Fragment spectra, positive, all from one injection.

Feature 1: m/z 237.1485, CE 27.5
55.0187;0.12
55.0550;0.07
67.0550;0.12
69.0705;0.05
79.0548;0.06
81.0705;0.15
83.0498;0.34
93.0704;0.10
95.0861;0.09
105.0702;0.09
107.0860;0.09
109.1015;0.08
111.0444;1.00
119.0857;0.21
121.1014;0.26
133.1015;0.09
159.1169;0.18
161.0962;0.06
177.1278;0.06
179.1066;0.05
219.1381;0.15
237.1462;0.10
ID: Likely formula C14H20O3 ([M+H]+, ion C14H21O3+). Confidence 0.87.

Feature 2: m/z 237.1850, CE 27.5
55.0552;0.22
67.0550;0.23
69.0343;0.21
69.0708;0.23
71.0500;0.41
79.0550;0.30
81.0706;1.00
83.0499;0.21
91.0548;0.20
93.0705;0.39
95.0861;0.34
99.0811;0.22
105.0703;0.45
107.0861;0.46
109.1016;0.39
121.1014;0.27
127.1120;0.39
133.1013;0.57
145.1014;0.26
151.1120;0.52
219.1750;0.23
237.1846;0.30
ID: Composition C15H25O2+; not identified further. Confidence 1.00.

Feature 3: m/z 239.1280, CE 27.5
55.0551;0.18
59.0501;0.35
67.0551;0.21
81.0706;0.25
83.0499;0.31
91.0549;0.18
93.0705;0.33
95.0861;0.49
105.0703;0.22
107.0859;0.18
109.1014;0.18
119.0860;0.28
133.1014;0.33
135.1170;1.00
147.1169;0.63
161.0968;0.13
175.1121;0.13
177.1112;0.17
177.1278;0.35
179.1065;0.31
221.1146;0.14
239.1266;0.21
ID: Likely formula C13H18O4 ([M+H]+, ion C13H19O4+). Confidence 0.94.

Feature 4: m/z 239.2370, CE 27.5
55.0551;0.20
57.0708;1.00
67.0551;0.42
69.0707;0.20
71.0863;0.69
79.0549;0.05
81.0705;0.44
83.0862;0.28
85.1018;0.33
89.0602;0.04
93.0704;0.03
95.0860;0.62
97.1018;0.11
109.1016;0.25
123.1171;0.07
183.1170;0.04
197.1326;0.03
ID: Composition C16H31O+; not identified further. Class: Fatty Acyls. Confidence 1.00.

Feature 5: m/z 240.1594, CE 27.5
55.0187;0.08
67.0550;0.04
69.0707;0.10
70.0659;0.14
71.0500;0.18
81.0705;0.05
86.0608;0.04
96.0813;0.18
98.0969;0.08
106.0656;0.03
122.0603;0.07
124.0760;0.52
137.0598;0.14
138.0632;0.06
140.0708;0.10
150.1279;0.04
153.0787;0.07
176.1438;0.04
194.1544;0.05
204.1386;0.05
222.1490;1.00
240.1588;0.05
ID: Likely formula C13H21NO3 ([M+H]+, ion C13H22NO3+). Confidence 0.94.

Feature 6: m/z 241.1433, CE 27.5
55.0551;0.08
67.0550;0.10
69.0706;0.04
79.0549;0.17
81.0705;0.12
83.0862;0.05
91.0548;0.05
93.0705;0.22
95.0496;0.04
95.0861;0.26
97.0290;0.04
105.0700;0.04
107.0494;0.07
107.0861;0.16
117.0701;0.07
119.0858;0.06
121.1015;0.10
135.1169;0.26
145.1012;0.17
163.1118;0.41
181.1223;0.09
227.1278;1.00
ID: Likely formula C13H20O4 ([M+H]+, ion C13H21O4+). Confidence 0.98.

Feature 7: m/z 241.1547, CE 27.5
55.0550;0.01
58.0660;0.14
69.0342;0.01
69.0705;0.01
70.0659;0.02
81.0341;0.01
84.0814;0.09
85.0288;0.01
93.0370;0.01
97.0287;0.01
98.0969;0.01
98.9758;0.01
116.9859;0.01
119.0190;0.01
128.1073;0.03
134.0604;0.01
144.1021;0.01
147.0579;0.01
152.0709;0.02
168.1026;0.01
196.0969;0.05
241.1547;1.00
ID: Composition C12H21N2O3+; not identified further. Class: Carboxylic acids and derivatives. Confidence 1.00.
Candidates, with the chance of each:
- N,N-dimethyl-prolyl-proline, C[N+]1(C)CCCC1C(=O)N1CCCC1C(=O)O as [M]+: 30%
- CN(C)CCC=CC(=O)N1CCCC1C(=O)O as [M+H]+ (in silico): 3%
- not listed: 67%

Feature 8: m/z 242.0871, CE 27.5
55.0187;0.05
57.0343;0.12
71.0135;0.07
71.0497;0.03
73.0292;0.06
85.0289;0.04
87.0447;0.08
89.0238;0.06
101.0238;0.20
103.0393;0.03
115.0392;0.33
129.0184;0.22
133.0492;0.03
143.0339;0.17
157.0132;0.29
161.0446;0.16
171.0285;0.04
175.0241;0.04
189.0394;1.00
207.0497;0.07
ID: Likely formula C7H12O8 ([M+NH4]+, ion C7H16NO8+). Confidence 0.98.
Candidates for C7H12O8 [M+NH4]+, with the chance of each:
- 2,3,5-trihydroxy-4-methoxyhexanedioic acid, COC(C(O)C(=O)O)C(O)C(O)C(=O)O: 7%
- 3,4,5,6-tetrahydroxy-4-methoxyoxane-2-carboxylic acid, COC1(O)C(O)C(O)OC(C(=O)O)C1O: 4%
- 3,4,5,6-tetrahydroxy-3-methoxyoxane-2-carboxylic acid, COC1(O)C(C(=O)O)OC(O)C(O)C1O: 4%
- 2,3,4-trihydroxy-5-methoxyhexanedioic acid, COC(C(=O)O)C(O)C(O)C(O)C(=O)O (in silico): 3%
- not listed: 82%

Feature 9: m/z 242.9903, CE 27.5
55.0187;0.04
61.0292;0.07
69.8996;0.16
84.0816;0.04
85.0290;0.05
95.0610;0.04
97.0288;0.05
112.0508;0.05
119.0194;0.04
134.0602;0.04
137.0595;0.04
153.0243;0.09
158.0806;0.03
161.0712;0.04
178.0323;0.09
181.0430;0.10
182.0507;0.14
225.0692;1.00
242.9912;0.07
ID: No annotation.

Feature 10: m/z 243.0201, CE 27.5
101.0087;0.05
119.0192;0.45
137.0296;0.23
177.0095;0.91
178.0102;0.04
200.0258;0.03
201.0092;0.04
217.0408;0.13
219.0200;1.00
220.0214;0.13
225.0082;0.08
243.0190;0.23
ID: Not annotated.

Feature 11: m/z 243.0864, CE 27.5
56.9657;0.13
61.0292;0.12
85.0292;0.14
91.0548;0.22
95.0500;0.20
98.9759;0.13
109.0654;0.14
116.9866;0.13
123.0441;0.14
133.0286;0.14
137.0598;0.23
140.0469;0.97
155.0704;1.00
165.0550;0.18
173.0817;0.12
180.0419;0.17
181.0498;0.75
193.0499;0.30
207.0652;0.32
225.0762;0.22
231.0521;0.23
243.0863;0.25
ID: Likely formula C11H14O6 ([M+H]+, ion C11H15O6+). Class: Organooxygen compounds. Confidence 0.96.
Candidates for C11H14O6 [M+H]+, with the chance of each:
- 2,3-dihydroxy-1-(4-hydroxy-3,5-dimethoxyphenyl)propan-1-one, COc1cc(C(=O)C(O)CO)cc(OC)c1O: 48%
- methyl 2-hydroxy-2-(4-hydroxy-3,5-dimethoxyphenyl)acetate, COC(=O)C(O)c1cc(OC)c(O)c(OC)c1: 4%
- not listed: 48%

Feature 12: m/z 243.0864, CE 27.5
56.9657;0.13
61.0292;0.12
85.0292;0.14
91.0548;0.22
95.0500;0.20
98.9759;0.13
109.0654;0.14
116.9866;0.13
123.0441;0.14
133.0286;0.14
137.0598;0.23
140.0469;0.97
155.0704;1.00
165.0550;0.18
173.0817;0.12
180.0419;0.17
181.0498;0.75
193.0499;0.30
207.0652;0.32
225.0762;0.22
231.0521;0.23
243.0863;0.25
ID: Likely formula C11H14O6 ([M+H]+, ion C11H15O6+). Class: Organooxygen compounds. Confidence 0.96.
Candidates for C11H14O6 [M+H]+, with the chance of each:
- 2,3-dihydroxy-1-(4-hydroxy-3,5-dimethoxyphenyl)propan-1-one, COc1cc(C(=O)C(O)CO)cc(OC)c1O: 48%
- methyl 2-hydroxy-2-(4-hydroxy-3,5-dimethoxyphenyl)acetate, COC(=O)C(O)c1cc(OC)c(O)c(OC)c1: 4%
- not listed: 48%

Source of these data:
Source given for the study: Musa balbisiana
Instrument: Q Exactive
Title: Reference metabolome of Musa balbisiana, several tissues, redundant spectra removed
